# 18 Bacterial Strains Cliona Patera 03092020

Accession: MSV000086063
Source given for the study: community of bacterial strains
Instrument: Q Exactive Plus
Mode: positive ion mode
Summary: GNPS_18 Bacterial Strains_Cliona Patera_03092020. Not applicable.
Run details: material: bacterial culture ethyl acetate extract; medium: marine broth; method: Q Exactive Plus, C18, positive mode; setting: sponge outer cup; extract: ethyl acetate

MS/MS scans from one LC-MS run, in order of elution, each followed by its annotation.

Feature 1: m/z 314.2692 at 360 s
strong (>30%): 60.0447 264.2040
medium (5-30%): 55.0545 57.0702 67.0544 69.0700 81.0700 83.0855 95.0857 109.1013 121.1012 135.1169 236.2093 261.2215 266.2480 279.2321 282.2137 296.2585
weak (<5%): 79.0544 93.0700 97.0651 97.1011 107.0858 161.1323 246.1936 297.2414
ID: Ion formula C18H36NO3+; adduct and structure open.
Assigned peaks: 55.0545 = C4H7+; 57.0702 = C4H9+; 60.0447 = C2H6NO+; 67.0544 = C5H7+; 69.0700 = C5H9+; 81.0700 = C6H9+; 83.0855 = C6H11+; 93.0700 = C7H9+; 95.0857 = C7H11+; 97.0651 = C6H9O+; 97.1011 = C7H13+; 107.0858 = C8H11+; 109.1013 = C8H13+; 135.1169 = C10H15+ (C8H21NO3 lost); 261.2215 = C18H29O+ (2 H2O + NH3 lost); 266.2480 = C17H32NO+ (CH4O2 lost); 279.2321 = C18H31O2+ (H2O + NH3 lost); 296.2585 = C18H34NO2+ (H2O lost); 297.2414 = C18H33O3+ (NH3 lost)

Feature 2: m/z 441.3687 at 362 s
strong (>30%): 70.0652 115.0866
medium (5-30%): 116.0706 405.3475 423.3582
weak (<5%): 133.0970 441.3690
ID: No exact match. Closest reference: FA 17:1 amide of ornithine ([M+H]+ 383.3268), shifted by +58.0419 (+C3H6O). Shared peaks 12, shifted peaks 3. Likely C25H48N2O4, observed as [M+H]+.
Assigned peaks: 70.0652 = C4H8N+; 115.0866 = C5H11N2O+; 116.0706 = C5H10NO2+; 133.0970 = C5H13N2O2+; 405.3475 = C25H45N2O2+ (2 H2O lost); 423.3582 = C25H47N2O3+ (H2O lost); 441.3690 = precursor

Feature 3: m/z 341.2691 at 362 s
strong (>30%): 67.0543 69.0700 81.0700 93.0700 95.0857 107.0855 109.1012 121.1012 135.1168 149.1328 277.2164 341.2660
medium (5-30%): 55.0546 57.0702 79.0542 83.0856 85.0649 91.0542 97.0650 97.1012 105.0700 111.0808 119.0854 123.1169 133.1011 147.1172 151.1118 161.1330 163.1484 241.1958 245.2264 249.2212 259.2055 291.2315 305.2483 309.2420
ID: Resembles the [M+H-H2O]+ spectrum of FA 18:1;O2 (m/z 297.2424); the precursor differs by +C2H4O. 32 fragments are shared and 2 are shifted. Ion formula C20H37O4+. The formula is firmer than the structure.
Assigned peaks: 55.0546 = C4H7+; 57.0702 = C4H9+; 67.0543 = C5H7+; 69.0700 = C5H9+; 79.0542 = C6H7+; 81.0700 = C6H9+; 83.0856 = C6H11+; 85.0649 = C5H9O+; 91.0542 = C7H7+; 93.0700 = C7H9+; 95.0857 = C7H11+; 97.0650 = C6H9O+; 97.1012 = C7H13+; 105.0700 = C8H9+; 107.0855 = C8H11+; 109.1012 = C8H13+; 111.0808 = C7H11O+; 119.0854 = C9H11+; 123.1169 = C9H15+; 133.1011 = C10H13+; 135.1168 = C10H15+; 147.1172 = C11H15+ (C9H22O4 lost); 149.1328 = C11H17+ (C9H20O4 lost); 151.1118 = C10H15O+ (C10H22O3 lost); 161.1330 = C12H17+ (C8H20O4 lost); 163.1484 = C12H19+ (C8H18O4 lost); 305.2483 = C20H33O2+ (2 H2O lost); 341.2660 = precursor

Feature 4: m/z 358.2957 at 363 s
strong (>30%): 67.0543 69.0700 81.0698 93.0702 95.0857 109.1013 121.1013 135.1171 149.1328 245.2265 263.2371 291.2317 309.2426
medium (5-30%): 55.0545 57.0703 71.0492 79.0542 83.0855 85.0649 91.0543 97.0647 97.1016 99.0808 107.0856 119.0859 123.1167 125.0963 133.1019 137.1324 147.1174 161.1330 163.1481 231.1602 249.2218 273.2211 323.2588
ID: Ion formula C20H40NO4+; adduct and structure open.
Assigned peaks: 55.0545 = C4H7+; 57.0703 = C4H9+; 67.0543 = C5H7+; 69.0700 = C5H9+; 71.0492 = C4H7O+; 79.0542 = C6H7+; 81.0698 = C6H9+; 83.0855 = C6H11+; 85.0649 = C5H9O+; 91.0543 = C7H7+; 93.0702 = C7H9+; 95.0857 = C7H11+; 97.0647 = C6H9O+; 97.1016 = C7H13+; 99.0808 = C6H11O+; 107.0856 = C8H11+; 109.1013 = C8H13+; 119.0859 = C9H11+; 123.1167 = C9H15+; 125.0963 = C8H13O+; 133.1019 = C10H13+; 135.1171 = C10H15+; 137.1324 = C10H17+; 147.1174 = C11H15+; 149.1328 = C11H17+; 161.1330 = C12H17+ (C8H23NO4 lost); 163.1481 = C12H19+ (C8H21NO4 lost); 231.1602 = C12H23O4+ (C8H17N lost); 245.2265 = C18H29+ (C2H11NO4 lost); 249.2218 = C17H29O+ (C3H11NO3 lost); 263.2371 = C18H31O+ (C2H9NO3 lost); 273.2211 = C19H29O+ (CH11NO3 lost); 291.2317 = C19H31O2+ (CH9NO2 lost); 309.2426 = C19H33O3+ (CH7NO lost); 323.2588 = C20H35O3+ (H2O + NH3 lost)

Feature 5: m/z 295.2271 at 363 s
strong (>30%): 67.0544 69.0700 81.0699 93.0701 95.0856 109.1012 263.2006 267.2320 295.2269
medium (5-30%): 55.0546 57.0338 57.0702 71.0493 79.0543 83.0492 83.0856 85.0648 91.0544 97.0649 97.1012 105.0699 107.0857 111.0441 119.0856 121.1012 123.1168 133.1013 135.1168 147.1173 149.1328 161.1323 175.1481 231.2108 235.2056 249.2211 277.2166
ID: Ion formula C18H31O3+; adduct and structure open.
Assigned peaks: 55.0546 = C4H7+; 57.0338 = C3H5O+; 57.0702 = C4H9+; 67.0544 = C5H7+; 69.0700 = C5H9+; 71.0493 = C4H7O+; 79.0543 = C6H7+; 81.0699 = C6H9+; 83.0492 = C5H7O+; 83.0856 = C6H11+; 85.0648 = C5H9O+; 91.0544 = C7H7+; 93.0701 = C7H9+; 95.0856 = C7H11+; 97.0649 = C6H9O+ (C12H22O2 lost); 97.1012 = C7H13+ (C11H18O3 lost); 105.0699 = C8H9+ (C10H22O3 lost); 107.0857 = C8H11+ (C10H20O3 lost); 109.1012 = C8H13+ (C10H18O3 lost); 111.0441 = C6H7O2+ (C12H24O lost); 119.0856 = C9H11+ (C9H20O3 lost); 123.1168 = C9H15+ (C9H16O3 lost); 133.1013 = C10H13+ (C8H18O3 lost); 135.1168 = C10H15+ (C8H16O3 lost); 147.1173 = C11H15+ (C7H16O3 lost); 149.1328 = C11H17+ (C7H14O3 lost); 161.1323 = C12H17+ (C6H14O3 lost); 175.1481 = C13H19+ (C5H12O3 lost); 231.2108 = C17H27+ (CH2O2 + H2O lost); 235.2056 = C16H27O+ (C2H4O2 lost); 249.2211 = C17H29O+ (CH2O2 lost); 263.2006 = C17H27O2+ (CH4O lost); 267.2320 = C17H31O2+ (CO lost); 277.2166 = C18H29O2+ (H2O lost); 295.2269 = precursor

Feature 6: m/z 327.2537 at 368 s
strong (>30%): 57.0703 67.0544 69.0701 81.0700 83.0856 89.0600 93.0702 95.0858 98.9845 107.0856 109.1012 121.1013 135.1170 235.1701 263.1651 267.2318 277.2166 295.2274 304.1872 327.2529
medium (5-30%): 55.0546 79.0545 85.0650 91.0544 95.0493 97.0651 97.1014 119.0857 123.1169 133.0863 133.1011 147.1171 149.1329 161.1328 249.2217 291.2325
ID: Ion formula C19H35O4+; adduct and structure open.
Assigned peaks: 55.0546 = C4H7+; 57.0703 = C4H9+; 67.0544 = C5H7+; 69.0701 = C5H9+; 79.0545 = C6H7+; 81.0700 = C6H9+; 83.0856 = C6H11+; 85.0650 = C5H9O+; 91.0544 = C7H7+; 93.0702 = C7H9+; 95.0493 = C6H7O+; 95.0858 = C7H11+; 97.0651 = C6H9O+; 97.1014 = C7H13+; 107.0856 = C8H11+; 109.1012 = C8H13+; 119.0857 = C9H11+; 123.1169 = C9H15+; 133.1011 = C10H13+ (C9H22O4 lost); 135.1170 = C10H15+ (C9H20O4 lost); 147.1171 = C11H15+ (C8H20O4 lost); 149.1329 = C11H17+ (C8H18O4 lost); 161.1328 = C12H17+ (C7H18O4 lost); 249.2217 = C17H29O+ (C2H6O3 lost); 267.2318 = C17H31O2+ (C2H4O2 lost); 277.2166 = C18H29O2+ (CH6O2 lost); 291.2325 = C19H31O2+ (2 H2O lost); 295.2274 = C18H31O3+ (CH4O lost); 327.2529 = precursor

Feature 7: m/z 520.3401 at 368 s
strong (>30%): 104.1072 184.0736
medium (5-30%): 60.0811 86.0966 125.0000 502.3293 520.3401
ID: Level 3: LPC 18:2 | C26H50NO7P | [M+H]+.
Assigned peaks: 60.0811 = C3H10N+; 86.0966 = C5H12N+; 104.1072 = C5H14NO+; 125.0000 = C2H6O4P+; 184.0736 = C5H15NO4P+; 502.3293 = C26H49NO6P+ (H2O lost); 520.3401 = precursor

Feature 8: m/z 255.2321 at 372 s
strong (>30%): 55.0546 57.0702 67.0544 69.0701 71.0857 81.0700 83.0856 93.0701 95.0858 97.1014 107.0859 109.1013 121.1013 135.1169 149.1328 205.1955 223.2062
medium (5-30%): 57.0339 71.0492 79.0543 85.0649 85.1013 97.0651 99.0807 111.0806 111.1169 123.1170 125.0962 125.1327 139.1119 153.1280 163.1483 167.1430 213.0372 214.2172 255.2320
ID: Ion formula C16H31O2+; adduct and structure open.
Assigned peaks: 55.0546 = C4H7+; 57.0339 = C3H5O+ (C13H26O lost); 57.0702 = C4H9+ (C12H22O2 lost); 67.0544 = C5H7+ (C11H24O2 lost); 69.0701 = C5H9+ (C11H22O2 lost); 71.0492 = C4H7O+ (C12H24O lost); 71.0857 = C5H11+ (C11H20O2 lost); 79.0543 = C6H7+ (C10H24O2 lost); 81.0700 = C6H9+ (C10H22O2 lost); 83.0856 = C6H11+ (C10H20O2 lost); 85.0649 = C5H9O+ (C11H22O lost); 85.1013 = C6H13+ (C10H18O2 lost); 93.0701 = C7H9+ (C9H22O2 lost); 95.0858 = C7H11+ (C9H20O2 lost); 97.0651 = C6H9O+ (C10H22O lost); 97.1014 = C7H13+ (C9H18O2 lost); 99.0807 = C6H11O+ (C10H20O lost); 107.0859 = C8H11+ (C8H20O2 lost); 109.1013 = C8H13+ (C8H18O2 lost); 111.0806 = C7H11O+ (C9H20O lost); 111.1169 = C8H15+ (C8H16O2 lost); 123.1170 = C9H15+ (C7H16O2 lost); 125.0962 = C8H13O+ (C8H18O lost); 125.1327 = C9H17+ (C7H14O2 lost); 135.1169 = C10H15+ (C6H16O2 lost); 139.1119 = C9H15O+ (C7H16O lost); 153.1280 = C10H17O+ (C6H14O lost); 167.1430 = C11H19O+ (C5H12O lost); 205.1955 = C15H25+ (CH6O2 lost); 223.2062 = C15H27O+ (CH4O lost); 255.2320 = precursor

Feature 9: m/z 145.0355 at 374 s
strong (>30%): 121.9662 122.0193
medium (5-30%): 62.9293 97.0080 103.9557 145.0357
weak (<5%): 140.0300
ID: Not annotated.

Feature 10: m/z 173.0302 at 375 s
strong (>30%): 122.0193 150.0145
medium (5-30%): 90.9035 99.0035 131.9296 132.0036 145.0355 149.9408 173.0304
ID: Unknown.

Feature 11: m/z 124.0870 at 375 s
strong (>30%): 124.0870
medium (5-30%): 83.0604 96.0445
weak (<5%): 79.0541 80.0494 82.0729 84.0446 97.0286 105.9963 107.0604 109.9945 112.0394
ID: Ion formula C6H10N3+; adduct and structure open.
Assigned peaks: 80.0494 = C5H6N+ (CH4N2 lost); 83.0604 = C4H7N2+ (C2H3N lost); 107.0604 = C6H7N2+ (NH3 lost); 124.0870 = precursor

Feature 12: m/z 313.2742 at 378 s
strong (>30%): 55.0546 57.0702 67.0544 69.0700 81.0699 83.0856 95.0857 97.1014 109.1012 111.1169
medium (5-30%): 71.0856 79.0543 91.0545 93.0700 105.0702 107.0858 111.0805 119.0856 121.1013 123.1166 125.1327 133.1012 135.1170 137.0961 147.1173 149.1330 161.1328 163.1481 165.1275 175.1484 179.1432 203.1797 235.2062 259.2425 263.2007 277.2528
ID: Ion formula C19H37O3+; adduct and structure open.
Assigned peaks: 55.0546 = C4H7+; 57.0702 = C4H9+; 67.0544 = C5H7+; 69.0700 = C5H9+; 71.0856 = C5H11+; 79.0543 = C6H7+; 81.0699 = C6H9+; 83.0856 = C6H11+; 91.0545 = C7H7+; 93.0700 = C7H9+; 95.0857 = C7H11+; 97.1014 = C7H13+; 105.0702 = C8H9+; 107.0858 = C8H11+; 109.1012 = C8H13+; 111.0805 = C7H11O+; 111.1169 = C8H15+; 119.0856 = C9H11+ (C10H26O3 lost); 123.1166 = C9H15+ (C10H22O3 lost); 125.1327 = C9H17+ (C10H20O3 lost); 133.1012 = C10H13+ (C9H24O3 lost); 135.1170 = C10H15+ (C9H22O3 lost); 137.0961 = C9H13O+ (C10H24O2 lost); 147.1173 = C11H15+ (C8H22O3 lost); 149.1330 = C11H17+ (C8H20O3 lost); 161.1328 = C12H17+ (C7H20O3 lost); 163.1481 = C12H19+ (C7H18O3 lost); 165.1275 = C11H17O+ (C8H20O2 lost); 235.2062 = C16H27O+ (C3H10O2 lost); 259.2425 = C19H31+ (3 H2O lost); 277.2528 = C19H33O+ (2 H2O lost)

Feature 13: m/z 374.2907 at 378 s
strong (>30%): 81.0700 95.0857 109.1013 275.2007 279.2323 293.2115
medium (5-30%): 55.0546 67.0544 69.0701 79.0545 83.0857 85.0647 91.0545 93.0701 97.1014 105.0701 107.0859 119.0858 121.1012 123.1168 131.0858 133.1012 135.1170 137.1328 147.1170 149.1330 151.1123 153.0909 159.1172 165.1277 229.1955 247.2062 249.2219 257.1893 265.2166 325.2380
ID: C20H40NO5+; most likely C20H36O5 as [M+NH4]+. No structure assigned.
Assigned peaks: 55.0546 = C4H7+; 67.0544 = C5H7+; 69.0701 = C5H9+; 79.0545 = C6H7+; 81.0700 = C6H9+; 83.0857 = C6H11+; 85.0647 = C5H9O+; 91.0545 = C7H7+; 93.0701 = C7H9+; 95.0857 = C7H11+; 97.1014 = C7H13+; 105.0701 = C8H9+; 107.0859 = C8H11+; 109.1013 = C8H13+; 119.0858 = C9H11+; 123.1168 = C9H15+; 131.0858 = C10H11+; 133.1012 = C10H13+; 135.1170 = C10H15+; 137.1328 = C10H17+; 147.1170 = C11H15+; 149.1330 = C11H17+; 151.1123 = C10H15O+; 153.0909 = C9H13O2+; 159.1172 = C12H15+; 165.1277 = C11H17O+; 229.1955 = C17H25+ (C3H15NO5 lost); 247.2062 = C17H27O+ (C3H13NO4 lost); 249.2219 = C17H29O+ (C3H11NO4 lost); 257.1893 = C18H25O+ (C2H15NO4 lost); 265.2166 = C17H29O2+ (C3H11NO3 lost); 275.2007 = C18H27O2+ (C2H13NO3 lost); 279.2323 = C18H31O2+ (C2H9NO3 lost); 293.2115 = C18H29O3+ (C2H11NO2 lost); 325.2380 = C19H33O4+ (CH7NO lost)

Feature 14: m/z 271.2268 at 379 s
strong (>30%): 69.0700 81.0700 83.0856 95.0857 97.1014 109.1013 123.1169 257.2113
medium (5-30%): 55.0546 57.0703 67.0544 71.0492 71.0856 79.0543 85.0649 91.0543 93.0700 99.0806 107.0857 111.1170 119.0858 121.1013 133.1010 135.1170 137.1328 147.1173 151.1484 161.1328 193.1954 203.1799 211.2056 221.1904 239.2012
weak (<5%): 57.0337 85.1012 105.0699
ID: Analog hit: MG 18:1 | [M+H-H2O]+ | delta -68.0626 | -C5H8. 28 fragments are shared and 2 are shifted. Ion formula C16H31O3+. The scaffold is a hypothesis.
Assigned peaks: 55.0546 = C4H7+; 57.0337 = C3H5O+; 57.0703 = C4H9+; 67.0544 = C5H7+; 69.0700 = C5H9+; 71.0492 = C4H7O+; 71.0856 = C5H11+; 79.0543 = C6H7+ (C10H24O3 lost); 81.0700 = C6H9+ (C10H22O3 lost); 83.0856 = C6H11+ (C10H20O3 lost); 85.0649 = C5H9O+ (C11H22O2 lost); 85.1012 = C6H13+ (C10H18O3 lost); 91.0543 = C7H7+ (C9H24O3 lost); 93.0700 = C7H9+ (C9H22O3 lost); 95.0857 = C7H11+ (C9H20O3 lost); 97.1014 = C7H13+ (C9H18O3 lost); 99.0806 = C6H11O+ (C10H20O2 lost); 105.0699 = C8H9+ (C8H22O3 lost); 107.0857 = C8H11+ (C8H20O3 lost); 109.1013 = C8H13+ (C8H18O3 lost); 111.1170 = C8H15+ (C8H16O3 lost); 123.1169 = C9H15+ (C7H16O3 lost); 133.1010 = C10H13+ (C6H18O3 lost); 135.1170 = C10H15+ (C6H16O3 lost); 137.1328 = C10H17+ (C6H14O3 lost); 151.1484 = C11H19+ (C5H12O3 lost)

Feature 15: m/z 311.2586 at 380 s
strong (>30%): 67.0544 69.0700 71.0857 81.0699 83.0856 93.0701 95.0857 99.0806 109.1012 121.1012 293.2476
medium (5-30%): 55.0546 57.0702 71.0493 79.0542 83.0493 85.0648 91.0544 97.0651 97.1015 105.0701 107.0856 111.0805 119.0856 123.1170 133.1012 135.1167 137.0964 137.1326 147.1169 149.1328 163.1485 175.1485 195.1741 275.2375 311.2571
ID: Ion formula C19H35O3+; adduct and structure open.
Assigned peaks: 55.0546 = C4H7+; 57.0702 = C4H9+; 67.0544 = C5H7+; 69.0700 = C5H9+; 71.0493 = C4H7O+; 71.0857 = C5H11+; 79.0542 = C6H7+; 81.0699 = C6H9+; 83.0493 = C5H7O+; 83.0856 = C6H11+; 85.0648 = C5H9O+; 91.0544 = C7H7+; 93.0701 = C7H9+; 95.0857 = C7H11+; 97.0651 = C6H9O+; 97.1015 = C7H13+; 99.0806 = C6H11O+; 105.0701 = C8H9+; 107.0856 = C8H11+; 109.1012 = C8H13+; 111.0805 = C7H11O+; 119.0856 = C9H11+ (C10H24O3 lost); 123.1170 = C9H15+ (C10H20O3 lost); 133.1012 = C10H13+ (C9H22O3 lost); 135.1167 = C10H15+ (C9H20O3 lost); 137.0964 = C9H13O+ (C10H22O2 lost); 137.1326 = C10H17+ (C9H18O3 lost); 147.1169 = C11H15+ (C8H20O3 lost); 149.1328 = C11H17+ (C8H18O3 lost); 163.1485 = C12H19+ (C7H16O3 lost); 195.1741 = C13H23O+ (C6H12O2 lost); 275.2375 = C19H31O+ (2 H2O lost); 293.2476 = C19H33O2+ (H2O lost); 311.2571 = precursor

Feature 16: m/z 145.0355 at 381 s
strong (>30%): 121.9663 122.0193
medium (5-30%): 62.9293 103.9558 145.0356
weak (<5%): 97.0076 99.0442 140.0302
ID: No confident match or formula.

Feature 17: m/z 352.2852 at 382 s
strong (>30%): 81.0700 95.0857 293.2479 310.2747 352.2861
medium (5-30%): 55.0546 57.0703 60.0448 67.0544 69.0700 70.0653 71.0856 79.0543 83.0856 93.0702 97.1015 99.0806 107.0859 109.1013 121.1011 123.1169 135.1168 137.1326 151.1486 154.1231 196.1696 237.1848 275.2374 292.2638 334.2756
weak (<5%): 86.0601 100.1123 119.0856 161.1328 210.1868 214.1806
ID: Ion formula C21H38NO3+; adduct and structure open.
Assigned peaks: 55.0546 = C4H7+; 57.0703 = C4H9+; 60.0448 = C2H6NO+; 67.0544 = C5H7+; 69.0700 = C5H9+; 70.0653 = C4H8N+; 71.0856 = C5H11+; 79.0543 = C6H7+; 81.0700 = C6H9+; 83.0856 = C6H11+; 93.0702 = C7H9+; 95.0857 = C7H11+; 97.1015 = C7H13+; 99.0806 = C6H11O+; 100.1123 = C6H14N+; 107.0859 = C8H11+; 109.1013 = C8H13+; 119.0856 = C9H11+; 123.1169 = C9H15+; 135.1168 = C10H15+; 137.1326 = C10H17+; 151.1486 = C11H19+; 154.1231 = C9H16NO+ (C12H22O2 lost); 196.1696 = C12H22NO+ (C9H16O2 lost); 237.1848 = C15H25O2+ (C6H13NO lost); 275.2374 = C19H31O+ (C2H7NO2 lost); 292.2638 = C19H34NO+ (C2H4O2 lost); 293.2479 = C19H33O2+ (C2H5NO lost); 310.2747 = C19H36NO2+ (C2H2O lost); 334.2756 = C21H36NO2+ (H2O lost); 352.2861 = precursor

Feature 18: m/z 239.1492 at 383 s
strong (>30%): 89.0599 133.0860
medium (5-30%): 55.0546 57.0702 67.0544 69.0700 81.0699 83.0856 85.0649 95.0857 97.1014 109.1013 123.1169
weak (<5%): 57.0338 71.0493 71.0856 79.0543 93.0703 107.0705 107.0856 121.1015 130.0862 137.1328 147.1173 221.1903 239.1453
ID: Ion formula C10H23O6+; adduct and structure open.
Structure candidates for C10H22O6 [M+H]+, most likely first: 30% pentaethylene glycol, OCCOCCOCCOCCOCCO; 70% other
Assigned peaks: 55.0546 = C4H7+ (C6H16O6 lost); 57.0338 = C3H5O+ (C7H18O5 lost); 57.0702 = C4H9+ (C6H14O6 lost); 67.0544 = C5H7+ (C5H16O6 lost); 69.0700 = C5H9+ (C5H14O6 lost); 71.0493 = C4H7O+ (C6H16O5 lost); 81.0699 = C6H9+ (C4H14O6 lost); 83.0856 = C6H11+ (C4H12O6 lost); 85.0649 = C5H9O+ (C5H14O5 lost); 89.0599 = C4H9O2+ (C6H14O4 lost); 93.0703 = C7H9+ (C3H14O6 lost); 95.0857 = C7H11+ (C3H12O6 lost); 97.1014 = C7H13+ (C3H10O6 lost); 109.1013 = C8H13+ (C2H10O6 lost); 123.1169 = C9H15+ (CH8O6 lost); 133.0860 = C6H13O3+ (C4H10O3 lost)
